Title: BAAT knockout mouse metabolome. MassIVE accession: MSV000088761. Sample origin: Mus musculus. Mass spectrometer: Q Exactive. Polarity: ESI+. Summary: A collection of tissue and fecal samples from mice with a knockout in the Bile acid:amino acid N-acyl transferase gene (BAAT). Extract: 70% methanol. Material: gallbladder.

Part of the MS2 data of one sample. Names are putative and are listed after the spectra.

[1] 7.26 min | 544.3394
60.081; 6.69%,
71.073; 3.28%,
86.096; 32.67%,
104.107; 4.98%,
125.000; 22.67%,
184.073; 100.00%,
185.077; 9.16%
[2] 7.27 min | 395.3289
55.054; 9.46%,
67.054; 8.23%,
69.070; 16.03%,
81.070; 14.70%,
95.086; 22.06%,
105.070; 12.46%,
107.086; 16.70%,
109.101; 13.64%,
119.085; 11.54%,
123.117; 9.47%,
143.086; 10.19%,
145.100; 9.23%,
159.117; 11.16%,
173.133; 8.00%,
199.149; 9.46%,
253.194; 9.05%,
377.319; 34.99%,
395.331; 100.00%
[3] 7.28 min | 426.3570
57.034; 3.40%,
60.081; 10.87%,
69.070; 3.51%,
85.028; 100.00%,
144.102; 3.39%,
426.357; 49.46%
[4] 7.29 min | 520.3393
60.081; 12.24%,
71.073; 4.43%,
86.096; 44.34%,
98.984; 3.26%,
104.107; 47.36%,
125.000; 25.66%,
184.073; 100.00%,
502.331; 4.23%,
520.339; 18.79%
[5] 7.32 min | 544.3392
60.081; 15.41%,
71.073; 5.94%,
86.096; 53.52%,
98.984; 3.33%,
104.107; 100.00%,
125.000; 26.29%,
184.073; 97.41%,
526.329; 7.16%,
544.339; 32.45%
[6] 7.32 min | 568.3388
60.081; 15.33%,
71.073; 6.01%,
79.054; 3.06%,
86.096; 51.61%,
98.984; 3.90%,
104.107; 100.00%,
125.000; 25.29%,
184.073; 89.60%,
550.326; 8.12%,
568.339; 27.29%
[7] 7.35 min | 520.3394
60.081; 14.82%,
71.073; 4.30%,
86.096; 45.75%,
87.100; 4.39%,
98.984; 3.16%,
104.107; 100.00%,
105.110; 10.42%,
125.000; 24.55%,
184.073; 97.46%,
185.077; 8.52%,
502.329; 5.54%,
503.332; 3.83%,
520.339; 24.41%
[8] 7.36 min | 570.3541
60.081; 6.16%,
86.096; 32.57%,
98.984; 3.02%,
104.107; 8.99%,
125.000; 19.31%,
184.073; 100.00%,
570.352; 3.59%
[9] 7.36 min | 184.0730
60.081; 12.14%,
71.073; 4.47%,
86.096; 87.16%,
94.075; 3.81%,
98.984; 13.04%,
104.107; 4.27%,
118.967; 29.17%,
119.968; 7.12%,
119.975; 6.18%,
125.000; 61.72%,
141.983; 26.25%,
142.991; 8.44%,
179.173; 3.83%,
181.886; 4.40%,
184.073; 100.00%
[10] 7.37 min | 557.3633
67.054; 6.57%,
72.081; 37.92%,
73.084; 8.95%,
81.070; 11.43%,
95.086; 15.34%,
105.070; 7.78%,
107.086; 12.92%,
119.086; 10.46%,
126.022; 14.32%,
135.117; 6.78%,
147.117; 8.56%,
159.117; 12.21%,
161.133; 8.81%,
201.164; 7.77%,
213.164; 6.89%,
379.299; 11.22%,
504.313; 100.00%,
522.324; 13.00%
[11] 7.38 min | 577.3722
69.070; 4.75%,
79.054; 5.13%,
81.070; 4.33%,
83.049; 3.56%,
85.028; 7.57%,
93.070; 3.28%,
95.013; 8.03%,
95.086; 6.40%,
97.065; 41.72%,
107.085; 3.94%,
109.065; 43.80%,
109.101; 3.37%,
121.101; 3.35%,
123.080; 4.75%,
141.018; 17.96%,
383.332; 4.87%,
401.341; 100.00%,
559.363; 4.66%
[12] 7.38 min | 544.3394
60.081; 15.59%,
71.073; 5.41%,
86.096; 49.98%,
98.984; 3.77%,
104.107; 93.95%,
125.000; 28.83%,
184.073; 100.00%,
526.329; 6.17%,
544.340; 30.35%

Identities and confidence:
1 (544.3394): lysophosphatidylcholine; LPC 20:4; C28H50NO7P; [M+H]+.
Annotated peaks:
- 60.081 C3H10N+
- 86.096 C5H12N+
- 104.107 C5H14NO+
- 125.000 C2H6O4P+
- 184.073 C5H15NO4P+
2 (395.3289): Ion formula C28H43O+; adduct and structure open. Likely class: Steroids and steroid derivatives.
Annotated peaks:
- 55.054 C4H7+
- 67.054 C5H7+
- 69.070 C5H9+
- 81.070 C6H9+
- 95.086 C7H11+
- 105.070 C8H9+
- 107.086 C8H11+
- 109.101 C8H13+
- 119.085 C9H11+
- 123.117 C9H15+
- 143.086 C11H11+
- 145.100 C11H13+
- 159.117 C12H15+
- 173.133 C13H17+
- 199.149 C15H19+
- 377.319 C28H41+ (H2O lost)
- 395.331 C28H43O+ (precursor)
3 (426.3570): Ion formula C25H48NO4+; adduct and structure open. Likely class: Fatty Acyls.
Annotated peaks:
- 60.081 C3H10N+
- 85.028 C4H5O2+
- 426.357 C25H48NO4+ (precursor)
4 (520.3393): Level 3: LPC 18:2 | C26H50NO7P | [M+H]+.
Annotated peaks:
- 60.081 C3H10N+
- 86.096 C5H12N+
- 104.107 C5H14NO+
- 125.000 C2H6O4P+
- 184.073 C5H15NO4P+
- 502.331 C26H49NO6P+ (H2O lost)
- 520.339 C26H51NO7P+ (precursor)
5 (544.3392): lysophosphatidylcholine; LPC 20:4; C28H50NO7P; [M+H]+.
Annotated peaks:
- 60.081 C3H10N+
- 86.096 C5H12N+
- 104.107 C5H14NO+
- 125.000 C2H6O4P+
- 184.073 C5H15NO4P+
- 526.329 C28H49NO6P+ (H2O lost)
- 544.339 C28H51NO7P+ (precursor)
6 (568.3388): Lipid: LPC 22:6 (C30H50NO7P, [M+H]+).
Annotated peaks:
- 60.081 C3H10N+
- 86.096 C5H12N+
- 104.107 C5H14NO+
- 125.000 C2H6O4P+
- 184.073 C5H15NO4P+
- 568.339 C30H51NO7P+ (precursor)
7 (520.3394): Fragments are those of a lysophosphatidylcholine. Mass fits LPC 18:2, C26H50NO7P, as [M+H]+. The chain is known only by its carbons and double bonds.
Annotated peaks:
- 60.081 C3H10N+
- 86.096 C5H12N+
- 104.107 C5H14NO+
- 125.000 C2H6O4P+
- 184.073 C5H15NO4P+
- 502.329 C26H49NO6P+ (H2O lost)
- 520.339 C26H51NO7P+ (precursor)
8 (570.3541): Lipid: LPC 22:5 (C30H52NO7P, [M+H]+). The chain is known only by its carbons and double bonds.
Annotated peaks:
- 60.081 C3H10N+
- 86.096 C5H12N+
- 104.107 C5H14NO+
- 125.000 C2H6O4P+
- 184.073 C5H15NO4P+
- 570.352 C30H53NO7P+ (precursor)
9 (184.0730): C5H15NO4P, seen as [M]+; assigned to Phosphocholine, C[N+](C)(C)CCOP(=O)([O-])O. Estimated probability 0.93.
Annotated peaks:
- 60.081 C3H10N+ protonated trimethylamine
- 86.096 C5H12N+ (H3PO4 lost)
- 98.984 H4O4P+ (C5H11N lost)
- 104.107 C5H14NO+ choline
- 125.000 C2H6O4P+ (C3H9N lost)
- 184.073 C5H15NO4P+ (precursor)
Chance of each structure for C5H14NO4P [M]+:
- Phosphocholine, C[N+](C)(C)CCOP(=O)([O-])O: 93%
- other: 7%
10 (557.3633): C29H53N2O6S+; most likely C29H49NO6S as [M+NH4]+. No structure assigned. Likely class: Steroids and steroid derivatives. Estimated probability 0.93.
Annotated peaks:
- 67.054 C5H7+
- 72.081 C4H10N+
- 81.070 C6H9+
- 95.086 C7H11+
- 105.070 C8H9+
- 107.086 C8H11+
- 119.086 C9H11+
- 126.022 C2H8NO3S+
- 135.117 C10H15+
- 147.117 C11H15+
- 159.117 C12H15+
- 161.133 C12H17+
- 201.164 C15H21+
- 213.164 C16H21+
- 504.313 C29H46NO4S+ (2 H2O + NH3 lost)
- 522.324 C29H48NO5S+ (H2O + NH3 lost)
11 (577.3722): C33H53O8+; most likely C33H52O8 as [M+H]+. No structure assigned. Likely class: Steroids and steroid derivatives.
Annotated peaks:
- 69.070 C5H9+
- 79.054 C6H7+
- 81.070 C6H9+
- 85.028 C4H5O2+
- 95.013 C5H3O2+
- 95.086 C7H11+
- 97.065 C6H9O+
- 109.065 C7H9O+
- 123.080 C8H11O+
- 141.018 C6H5O4+
- 383.332 C27H43O+
- 401.341 C27H45O2+
- 559.363 C33H51O7+ (H2O lost)
Chance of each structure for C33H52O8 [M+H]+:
- CC(CCCC(C)C1CCC2C3CCC4=CC(=O)CCC4(C)C3CCC12C)COC1OC(C(=O)O)C(O)C(O)C1O (in silico): 17%
- other: 83%
12 (544.3394): LPC 20:4, C28H50NO7P, [M+H]+; lysophosphatidylcholine by its class-specific fragments.
Annotated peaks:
- 60.081 C3H10N+
- 86.096 C5H12N+
- 104.107 C5H14NO+
- 125.000 C2H6O4P+
- 184.073 C5H15NO4P+
- 526.329 C28H49NO6P+ (H2O lost)
- 544.340 C28H51NO7P+ (precursor)
